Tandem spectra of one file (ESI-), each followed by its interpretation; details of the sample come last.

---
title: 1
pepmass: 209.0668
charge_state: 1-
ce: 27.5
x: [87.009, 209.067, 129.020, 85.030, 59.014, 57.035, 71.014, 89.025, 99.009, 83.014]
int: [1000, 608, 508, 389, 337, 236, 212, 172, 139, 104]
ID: Ion C7H13O7-, likely [M-H]- of C7H14O7; structure open. Confidence 0.97.
Chance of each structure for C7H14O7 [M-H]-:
- 12% 2,4,5,6-tetrahydroxy-3-methoxyhexanoic acid, COC(C(O)C(=O)O)C(O)C(O)CO (in silico)
- 3% COC(CO)C(O)C(O)C(O)C(=O)O (in silico)
- 85% something else
Assigned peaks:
- 57.035: C3H5O-
- 59.014: C2H3O2-
- 71.014: C3H3O2-
- 83.014: C4H3O2-
- 85.030: C4H5O2-
- 87.009: C3H3O3-
- 89.025: C3H5O3-
- 99.009: C4H3O3-
- 129.020: C5H5O4- loss of C2H8O3
- 209.067: C7H13O7- precursor

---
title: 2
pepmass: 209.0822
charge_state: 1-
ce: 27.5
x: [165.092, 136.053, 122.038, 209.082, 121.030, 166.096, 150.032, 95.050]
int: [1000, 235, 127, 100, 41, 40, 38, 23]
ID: The ion is C11H13O4-. Confidence 1.00.
Assigned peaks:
- 121.030: C7H5O2- loss of C4H8O2
- 122.038: C7H6O2-•
- 136.053: C8H8O2-•
- 165.092: C10H13O2- loss of CO2
- 209.082: C11H13O4- precursor

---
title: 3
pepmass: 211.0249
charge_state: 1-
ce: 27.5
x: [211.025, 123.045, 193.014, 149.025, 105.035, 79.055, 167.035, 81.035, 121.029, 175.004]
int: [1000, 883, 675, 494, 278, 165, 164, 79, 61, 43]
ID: Ion C9H7O6-, likely [M-H]- of C9H8O6; structure open. Confidence 0.99.
Assigned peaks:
- 79.055: C6H7-
- 81.035: C5H5O-
- 105.035: C7H5O-
- 121.029: C7H5O2- loss of C2H2O4
- 123.045: C7H7O2- loss of C2O4
- 149.025: C8H5O3- loss of CH2O3
- 167.035: C8H7O4- loss of CO2
- 193.014: C9H5O5- loss of H2O
- 211.025: C9H7O6- precursor

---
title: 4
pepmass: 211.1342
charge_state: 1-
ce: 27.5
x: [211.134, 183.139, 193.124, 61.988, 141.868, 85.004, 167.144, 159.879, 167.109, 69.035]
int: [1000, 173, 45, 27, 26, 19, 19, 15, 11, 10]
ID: The ion is C12H19O3-. Confidence 1.00.
Assigned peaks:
- 69.035: C4H5O-
- 167.109: C10H15O2- loss of C2H4O
- 167.144: C11H19O- loss of CO2
- 183.139: C11H19O2- loss of CO
- 193.124: C12H17O2- loss of H2O
- 211.134: C12H19O3- precursor

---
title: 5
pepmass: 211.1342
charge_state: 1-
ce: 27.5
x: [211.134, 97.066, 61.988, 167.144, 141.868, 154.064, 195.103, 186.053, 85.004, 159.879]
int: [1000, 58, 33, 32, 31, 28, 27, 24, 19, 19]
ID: The ion is C12H19O3-. Confidence 1.00.
Assigned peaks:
- 97.066: C6H9O-
- 154.064: C8H10O3-•
- 167.144: C11H19O- loss of CO2
- 195.103: C11H15O3- loss of CH4
- 211.134: C12H19O3- precursor

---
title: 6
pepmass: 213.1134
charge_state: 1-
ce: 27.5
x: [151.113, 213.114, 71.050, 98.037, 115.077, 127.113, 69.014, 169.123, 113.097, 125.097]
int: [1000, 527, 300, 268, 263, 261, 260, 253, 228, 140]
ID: Ion C11H17O4-, likely [M-H]- of C11H18O4; structure open. Confidence 0.99.
Assigned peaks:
- 71.050: C4H7O-
- 113.097: C7H13O-
- 115.077: C6H11O2- loss of C5H6O2
- 125.097: C8H13O- loss of C3H4O3
- 127.113: C8H15O- loss of C3H2O3
- 151.113: C10H15O- loss of CH2O3
- 169.123: C10H17O2- loss of CO2
- 213.114: C11H17O4- precursor

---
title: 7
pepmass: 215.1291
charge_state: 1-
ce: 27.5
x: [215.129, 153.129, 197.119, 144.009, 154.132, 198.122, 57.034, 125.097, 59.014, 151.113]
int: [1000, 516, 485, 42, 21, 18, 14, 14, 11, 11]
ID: [M-H]-, C11H20O4, C(CCCCCCC(=O)O)CCC(=O)O, Undecanedioic acid [level 2] Lipid shorthand: FA 11:1;O2.
Assigned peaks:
- 57.034: C3H5O-
- 125.097: C8H13O- loss of C3H6O3
- 151.113: C10H15O- loss of CH2O2 + H2O
- 153.129: C10H17O- loss of CH2O3
- 197.119: C11H17O3- loss of H2O
- 215.129: C11H19O4- precursor

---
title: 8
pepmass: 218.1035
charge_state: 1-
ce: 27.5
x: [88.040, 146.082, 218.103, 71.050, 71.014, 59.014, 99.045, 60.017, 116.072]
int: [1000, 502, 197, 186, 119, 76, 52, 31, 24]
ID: Level 2: pantothenic acid | C9H17NO5 | [M-H]- | CC(C)(CO)C(O)C(=O)NCCC(=O)O.
Assigned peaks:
- 59.014: C2H3O2- acetate or sugar cross-ring ion
- 71.014: C3H3O2-
- 71.050: C4H7O-
- 88.040: C3H6NO2-
- 99.045: C5H7O2-
- 116.072: C5H10NO2-
- 146.082: C6H12NO3- loss of C3H4O2
- 218.103: C9H16NO5- precursor

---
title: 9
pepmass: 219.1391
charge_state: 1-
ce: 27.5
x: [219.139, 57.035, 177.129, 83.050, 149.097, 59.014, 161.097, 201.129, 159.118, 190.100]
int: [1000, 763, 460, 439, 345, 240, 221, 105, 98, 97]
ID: The ion is C14H19O2-. Confidence 1.00.
Assigned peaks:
- 57.035: C3H5O-
- 59.014: C2H3O2-
- 83.050: C5H7O-
- 149.097: C10H13O- loss of C4H6O
- 159.118: C12H15- loss of C2H4O2
- 161.097: C11H13O- loss of C3H6O
- 177.129: C12H17O- loss of C2H2O
- 190.100: C12H14O2-•
- 201.129: C14H17O- loss of H2O
- 219.139: C14H19O2- precursor

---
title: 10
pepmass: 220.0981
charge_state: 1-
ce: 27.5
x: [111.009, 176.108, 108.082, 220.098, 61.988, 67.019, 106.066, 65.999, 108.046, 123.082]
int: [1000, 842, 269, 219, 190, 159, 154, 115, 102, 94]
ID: The ion is C12H14NO3-. Confidence 0.99.
Assigned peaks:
- 65.999: C3NO-
- 67.019: C4H3O-
- 106.066: C7H8N-
- 108.046: C6H6NO-
- 108.082: C7H10N-
- 111.009: C5H3O3-
- 123.082: C8H11O- loss of C4H3NO2
- 176.108: C11H14NO- loss of CO2
- 220.098: C12H14NO3- precursor

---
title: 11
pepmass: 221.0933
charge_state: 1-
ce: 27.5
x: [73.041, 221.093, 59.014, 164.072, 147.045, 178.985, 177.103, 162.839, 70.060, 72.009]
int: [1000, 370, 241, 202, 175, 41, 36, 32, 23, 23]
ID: The ion is C11H13N2O3-. Confidence 1.00.
Assigned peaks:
- 59.014: C2H3O2-
- 73.041: C2H5N2O-
- 147.045: C9H7O2- loss of C2H6N2O
- 164.072: C9H10NO2- loss of C2H3NO
- 221.093: C11H13N2O3- precursor

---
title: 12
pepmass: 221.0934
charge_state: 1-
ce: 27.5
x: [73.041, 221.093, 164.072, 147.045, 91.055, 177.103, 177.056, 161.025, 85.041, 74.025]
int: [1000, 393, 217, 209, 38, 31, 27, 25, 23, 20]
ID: The ion is C11H13N2O3-. Confidence 1.00.
Assigned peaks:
- 73.041: C2H5N2O-
- 147.045: C9H7O2- loss of C2H6N2O
- 164.072: C9H10NO2- loss of C2H3NO
- 221.093: C11H13N2O3- precursor

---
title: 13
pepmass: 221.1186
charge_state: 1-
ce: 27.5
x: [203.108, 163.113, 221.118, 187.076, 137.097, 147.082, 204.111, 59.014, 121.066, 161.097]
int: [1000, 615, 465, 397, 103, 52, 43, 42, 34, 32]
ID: The ion is C13H17O3-. Confidence 1.00.
Assigned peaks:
- 59.014: C2H3O2-
- 137.097: C9H13O- loss of C4H4O2
- 147.082: C10H11O- loss of C3H6O2
- 163.113: C11H15O- loss of C2H2O2
- 187.076: C12H11O2- loss of CH6O
- 203.108: C13H15O2- loss of H2O
- 221.118: C13H17O3- precursor

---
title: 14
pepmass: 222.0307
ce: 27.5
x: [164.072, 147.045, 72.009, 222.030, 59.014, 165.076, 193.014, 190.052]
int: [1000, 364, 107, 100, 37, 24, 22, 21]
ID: Not annotated.

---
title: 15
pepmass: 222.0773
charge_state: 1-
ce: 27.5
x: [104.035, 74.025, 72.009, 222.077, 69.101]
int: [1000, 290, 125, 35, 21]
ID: The ion is C11H12NO4-. Confidence 1.00.
Assigned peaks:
- 72.009: C2H2NO2-
- 74.025: C2H4NO2-
- 104.035: C3H6NO3-
- 222.077: C11H12NO4- precursor

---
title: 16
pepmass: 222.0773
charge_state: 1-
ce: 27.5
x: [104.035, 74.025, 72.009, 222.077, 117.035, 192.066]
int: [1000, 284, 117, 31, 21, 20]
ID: The ion is C11H12NO4-. Confidence 1.00.
Assigned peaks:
- 72.009: C2H2NO2-
- 74.025: C2H4NO2-
- 104.035: C3H6NO3-
- 222.077: C11H12NO4- precursor

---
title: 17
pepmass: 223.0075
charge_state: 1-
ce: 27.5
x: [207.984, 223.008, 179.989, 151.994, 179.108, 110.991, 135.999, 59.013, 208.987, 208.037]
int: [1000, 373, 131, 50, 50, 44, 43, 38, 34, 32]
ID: Ion C10H7O4S-, likely [M-H]- of C10H8O4S; structure open. Confidence 1.00.
Assigned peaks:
- 110.991: C5H3OS-
- 223.008: C10H7O4S- precursor

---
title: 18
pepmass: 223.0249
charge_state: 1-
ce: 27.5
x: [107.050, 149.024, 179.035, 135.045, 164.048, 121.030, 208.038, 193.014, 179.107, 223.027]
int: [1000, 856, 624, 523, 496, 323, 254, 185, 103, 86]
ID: Ion C10H7O6-, likely [M-H]- of C10H8O6; structure open. Confidence 0.90.
Assigned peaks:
- 107.050: C7H7O-
- 121.030: C7H5O2-
- 135.045: C8H7O2- loss of C2O4
- 149.024: C8H5O3- loss of C2H2O3
- 179.035: C9H7O4- loss of CO2
- 193.014: C9H5O5- loss of CH2O
- 223.027: C10H7O6- precursor

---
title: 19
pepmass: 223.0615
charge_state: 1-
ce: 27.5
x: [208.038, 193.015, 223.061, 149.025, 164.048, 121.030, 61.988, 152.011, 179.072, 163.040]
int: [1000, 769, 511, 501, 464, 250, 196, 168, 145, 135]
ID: C11H12O5, seen as [M-H]-. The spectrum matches Sinapic acid, COc1cc(C=CC(=O)O)cc(OC)c1O (MSI level 2). No standard was run, so an isomer is possible.
Assigned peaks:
- 121.030: C7H5O2-
- 149.025: C8H5O3- loss of C3H6O2
- 152.011: C7H4O4-•
- 163.040: C9H7O3- coumarate
- 164.048: C9H8O3-•
- 179.072: C10H11O3- loss of CO2
- 193.015: C9H5O5- loss of C2H6
- 208.038: C10H8O5-•
- 223.061: C11H11O5- precursor

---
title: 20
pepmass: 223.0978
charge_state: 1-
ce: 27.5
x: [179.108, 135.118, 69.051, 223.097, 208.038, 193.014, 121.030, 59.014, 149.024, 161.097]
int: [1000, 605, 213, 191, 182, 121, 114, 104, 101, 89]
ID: Ion C12H15O4-, likely [M-H]- of C12H16O4; structure open. Confidence 0.94.
Assigned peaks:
- 59.014: C2H3O2-
- 121.030: C7H5O2-
- 135.118: C10H15- loss of C2O4
- 149.024: C8H5O3- loss of C4H10O
- 161.097: C11H13O- loss of CH2O3
- 179.108: C11H15O2- loss of CO2
- 223.097: C12H15O4- precursor
